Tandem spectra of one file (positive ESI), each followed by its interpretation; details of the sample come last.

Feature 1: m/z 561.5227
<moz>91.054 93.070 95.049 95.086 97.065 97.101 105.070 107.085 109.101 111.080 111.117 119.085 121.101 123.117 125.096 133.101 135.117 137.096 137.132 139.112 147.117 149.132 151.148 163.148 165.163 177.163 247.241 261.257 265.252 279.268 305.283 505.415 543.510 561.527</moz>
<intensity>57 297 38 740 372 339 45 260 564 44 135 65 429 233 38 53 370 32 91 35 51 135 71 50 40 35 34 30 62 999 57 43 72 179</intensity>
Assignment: Likely formula C37H68O3 ([M+H]+, ion C37H69O3+). Estimated probability 0.82. Retention 58.2 min.
Fragment ions: 561.527 = precursor; 305.283 = C21H37O+; 279.268 = C19H35O+; 265.252 = C18H33O+; 165.163 = C12H21+; 163.148 = C12H19+; 151.148 = C11H19+; 149.132 = C11H17+; 147.117 = C11H15+; 137.132 = C10H17+; 135.117 = C10H15+; 133.101 = C10H13+; 123.117 = C9H15+; 121.101 = C9H13+; 119.085 = C9H11+; 111.117 = C8H15+; 111.080 = C7H11O+; 109.101 = C8H13+; 107.085 = C8H11+; 105.070 = C8H9+; 97.101 = C7H13+; 97.065 = C6H9O+; 95.086 = C7H11+; 93.070 = C7H9+; 91.054 = C7H7+

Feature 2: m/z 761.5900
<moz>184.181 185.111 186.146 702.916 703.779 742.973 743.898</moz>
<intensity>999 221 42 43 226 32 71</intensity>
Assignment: Not annotated. Retention 58.5 min.

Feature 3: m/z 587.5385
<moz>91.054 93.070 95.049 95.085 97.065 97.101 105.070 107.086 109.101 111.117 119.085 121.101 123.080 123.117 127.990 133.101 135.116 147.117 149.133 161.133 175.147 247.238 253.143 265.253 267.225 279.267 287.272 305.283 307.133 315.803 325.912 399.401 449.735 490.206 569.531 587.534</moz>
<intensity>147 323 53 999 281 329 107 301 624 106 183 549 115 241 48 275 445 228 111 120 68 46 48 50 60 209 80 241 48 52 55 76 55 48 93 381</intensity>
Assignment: Ion formula probably C39H71O3+. Estimated probability 0.71. Retention 58.9 min.
Fragment ions: 587.534 = precursor; 569.531 = C39H69O2+ (H2O lost); 399.401 = C29H51+ (C10H20O3 lost); 305.283 = C21H37O+; 287.272 = C21H35+; 279.267 = C19H35O+; 265.253 = C18H33O+; 175.147 = C13H19+; 161.133 = C12H17+; 149.133 = C11H17+; 147.117 = C11H15+; 135.116 = C10H15+; 133.101 = C10H13+; 123.117 = C9H15+; 123.080 = C8H11O+; 121.101 = C9H13+; 119.085 = C9H11+; 111.117 = C8H15+; 109.101 = C8H13+; 107.086 = C8H11+; 105.070 = C8H9+; 97.101 = C7H13+; 97.065 = C6H9O+; 95.085 = C7H11+; 95.049 = C6H7O+; 93.070 = C7H9+; 91.054 = C7H7+

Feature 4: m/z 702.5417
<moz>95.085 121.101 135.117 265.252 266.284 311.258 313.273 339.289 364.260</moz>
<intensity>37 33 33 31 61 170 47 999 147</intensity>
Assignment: Likely formula C39H76NO7P ([M+H]+, ion C39H77NO7P+). Estimated probability 0.99. Retention 59.1 min.
Fragment ions: 364.260 = C18H39NO4P+; 339.289 = C21H39O3+; 313.273 = C19H37O3+; 311.258 = C19H35O3+; 266.284 = C18H36N+

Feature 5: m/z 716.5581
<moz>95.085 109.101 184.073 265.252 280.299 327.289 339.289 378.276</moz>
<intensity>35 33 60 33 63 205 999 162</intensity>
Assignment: Composition C40H79NO7P+; not identified further. Estimated probability 1.00. Retention 59.1 min.
Fragment ions: 378.276 = C19H41NO4P+; 339.289 = C21H39O3+; 327.289 = C20H39O3+; 280.299 = C19H38N+; 184.073 = C5H15NO4P+

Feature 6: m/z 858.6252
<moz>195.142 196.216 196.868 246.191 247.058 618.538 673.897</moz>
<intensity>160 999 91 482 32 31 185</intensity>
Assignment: No confident match or formula. Retention 59.4 min.

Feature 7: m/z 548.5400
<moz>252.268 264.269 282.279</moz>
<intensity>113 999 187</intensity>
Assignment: Lipid: Cer 18:1;O2/18:0 (C36H71NO3, [M+H-H2O]+). Retention 59.6 min.
Fragment ions: 282.279 = C18H36NO+; 264.269 = C18H34N+; 252.268 = C17H34N+

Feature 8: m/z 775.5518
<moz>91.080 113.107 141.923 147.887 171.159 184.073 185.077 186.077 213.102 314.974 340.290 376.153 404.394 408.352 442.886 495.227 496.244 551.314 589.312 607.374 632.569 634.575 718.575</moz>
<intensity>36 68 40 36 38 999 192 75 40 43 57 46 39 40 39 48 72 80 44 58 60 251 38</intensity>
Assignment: Not annotated. Retention 59.7 min.

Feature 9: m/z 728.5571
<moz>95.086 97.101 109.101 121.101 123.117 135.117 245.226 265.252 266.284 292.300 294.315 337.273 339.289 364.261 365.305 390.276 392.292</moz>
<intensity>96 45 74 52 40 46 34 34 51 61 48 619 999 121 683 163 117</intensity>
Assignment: Likely formula C41H78NO7P ([M+H]+, ion C41H79NO7P+). Estimated probability 1.00. Retention 59.8 min.
Fragment ions: 390.276 = C20H41NO4P+; 365.305 = C23H41O3+; 364.261 = C18H39NO4P+; 339.289 = C21H39O3+; 337.273 = C21H37O3+; 294.315 = C20H40N+; 292.300 = C20H38N+; 266.284 = C18H36N+; 135.117 = C10H15+; 123.117 = C9H15+; 121.101 = C9H13+; 109.101 = C8H13+; 97.101 = C7H13+; 95.086 = C7H11+

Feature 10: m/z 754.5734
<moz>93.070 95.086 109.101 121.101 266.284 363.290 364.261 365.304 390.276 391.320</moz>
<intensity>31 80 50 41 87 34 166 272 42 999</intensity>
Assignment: Composition C43H81NO7P+; not identified further. Likely class: Glycerophospholipids. Estimated probability 1.00. Retention 60.0 min.
Fragment ions: 391.320 = C25H43O3+; 390.276 = C20H41NO4P+; 365.304 = C23H41O3+; 364.261 = C18H39NO4P+; 266.284 = C18H36N+; 121.101 = C9H13+; 109.101 = C8H13+; 95.086 = C7H11+

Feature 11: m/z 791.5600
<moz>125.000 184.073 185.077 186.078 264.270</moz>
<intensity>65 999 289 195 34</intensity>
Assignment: No annotation. Retention 60.0 min.

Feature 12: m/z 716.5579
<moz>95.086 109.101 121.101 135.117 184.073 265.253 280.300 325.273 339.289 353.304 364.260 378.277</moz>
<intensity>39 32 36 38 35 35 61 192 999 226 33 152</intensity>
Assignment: Likely formula C40H78NO7P ([M+H]+, ion C40H79NO7P+). Likely class: Glycerophospholipids. Estimated probability 1.00. Retention 60.1 min.
Fragment ions: 353.304 = C22H41O3+; 339.289 = C21H39O3+; 325.273 = C20H37O3+; 280.300 = C19H38N+

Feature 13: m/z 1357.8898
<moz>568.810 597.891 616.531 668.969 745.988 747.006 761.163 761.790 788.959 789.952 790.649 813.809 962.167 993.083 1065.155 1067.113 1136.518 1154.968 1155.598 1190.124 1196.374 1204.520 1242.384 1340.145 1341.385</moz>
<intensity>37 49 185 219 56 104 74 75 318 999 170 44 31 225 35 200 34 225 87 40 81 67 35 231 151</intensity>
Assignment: No annotation. Retention 60.2 min.

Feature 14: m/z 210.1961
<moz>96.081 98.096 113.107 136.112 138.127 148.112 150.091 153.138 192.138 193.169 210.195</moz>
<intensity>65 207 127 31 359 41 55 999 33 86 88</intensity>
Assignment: Likely formula C12H23N3 ([M+H]+, ion C12H24N3+). Estimated probability 0.85. Retention 60.2 min.
Fragment ions: 210.195 = precursor; 193.169 = C12H21N2+ (NH3 lost); 153.138 = C9H17N2+ (C3H7N lost); 138.127 = C9H16N+ (C3H8N2 lost); 113.107 = C6H13N2+ (C6H11N lost); 98.096 = C6H12N+ (C6H12N2 lost); 96.081 = C6H10N+ (C6H14N2 lost)

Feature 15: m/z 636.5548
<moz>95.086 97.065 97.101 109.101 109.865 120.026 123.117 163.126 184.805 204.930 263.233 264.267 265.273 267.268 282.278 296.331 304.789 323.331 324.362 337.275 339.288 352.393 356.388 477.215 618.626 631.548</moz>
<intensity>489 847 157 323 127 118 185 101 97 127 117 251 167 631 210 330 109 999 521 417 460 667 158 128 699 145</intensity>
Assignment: Composition C39H74NO5+; not identified further. Estimated probability 0.92. Retention 60.4 min.
Fragment ions: 356.388 = C23H50NO+; 352.393 = C24H50N+; 339.288 = C21H39O3+; 337.275 = C21H37O3+; 324.362 = C22H46N+; 323.331 = C22H43O+; 296.331 = C20H42N+; 282.278 = C18H36NO+; 267.268 = C18H35O+; 264.267 = C18H34N+; 123.117 = C9H15+; 109.101 = C8H13+; 97.101 = C7H13+; 97.065 = C6H9O+; 95.086 = C7H11+

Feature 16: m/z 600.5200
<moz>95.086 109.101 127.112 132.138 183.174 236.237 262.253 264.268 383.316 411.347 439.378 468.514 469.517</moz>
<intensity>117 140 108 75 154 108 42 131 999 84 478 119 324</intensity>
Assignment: Level 3: TG 32:0 | C35H66O6 | [M+NH4]+. Only the total of carbons and double bonds is known. Retention 60.6 min.
Fragment ions: 468.514 = C31H66NO+ (C4H4O5 lost); 439.378 = C27H51O4+ (C8H19NO2 lost); 411.347 = C25H47O4+ (C10H23NO2 lost); 383.316 = C23H43O4+; 264.268 = C18H34N+; 262.253 = C18H32N+; 236.237 = C16H30N+; 183.174 = C12H23O+; 132.138 = C7H18NO+; 127.112 = C8H15O+; 109.101 = C8H13+; 95.086 = C7H11+

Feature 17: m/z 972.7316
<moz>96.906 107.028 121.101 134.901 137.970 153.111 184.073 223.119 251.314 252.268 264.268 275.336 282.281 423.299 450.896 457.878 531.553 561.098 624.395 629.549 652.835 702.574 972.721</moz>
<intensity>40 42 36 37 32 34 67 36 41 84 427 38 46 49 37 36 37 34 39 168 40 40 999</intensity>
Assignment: Lipid Hex2Cer 42:2;O2 (C54H101NO13, [M+H]+); chains and positions are not fixed. Estimated probability 1.00. Retention 60.7 min.
Fragment ions: 629.549 = C41H73O4+; 624.395 = C30H58NO12+; 423.299 = C24H41NO5+•; 282.281 = C18H36NO+; 264.268 = C18H34N+; 252.268 = C17H34N+; 184.073 = C9H12O4+•; 121.101 = C9H13+

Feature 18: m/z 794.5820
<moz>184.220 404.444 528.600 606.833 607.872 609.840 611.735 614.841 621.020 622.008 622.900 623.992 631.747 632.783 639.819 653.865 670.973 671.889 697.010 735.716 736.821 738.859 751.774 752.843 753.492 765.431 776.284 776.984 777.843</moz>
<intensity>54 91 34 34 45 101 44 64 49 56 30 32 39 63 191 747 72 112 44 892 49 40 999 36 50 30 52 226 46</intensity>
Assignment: No confident match or formula. Retention 60.8 min.

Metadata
Organism: Homo sapiens
MS platform: LTQ Orbitrap Velos
Study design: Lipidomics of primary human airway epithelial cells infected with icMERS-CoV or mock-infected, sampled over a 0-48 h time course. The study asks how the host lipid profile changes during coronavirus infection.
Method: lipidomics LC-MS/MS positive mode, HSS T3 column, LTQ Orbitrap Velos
Material: primary human airway epithelial cells
Treatment: mock infection
Time: 48 h
Title: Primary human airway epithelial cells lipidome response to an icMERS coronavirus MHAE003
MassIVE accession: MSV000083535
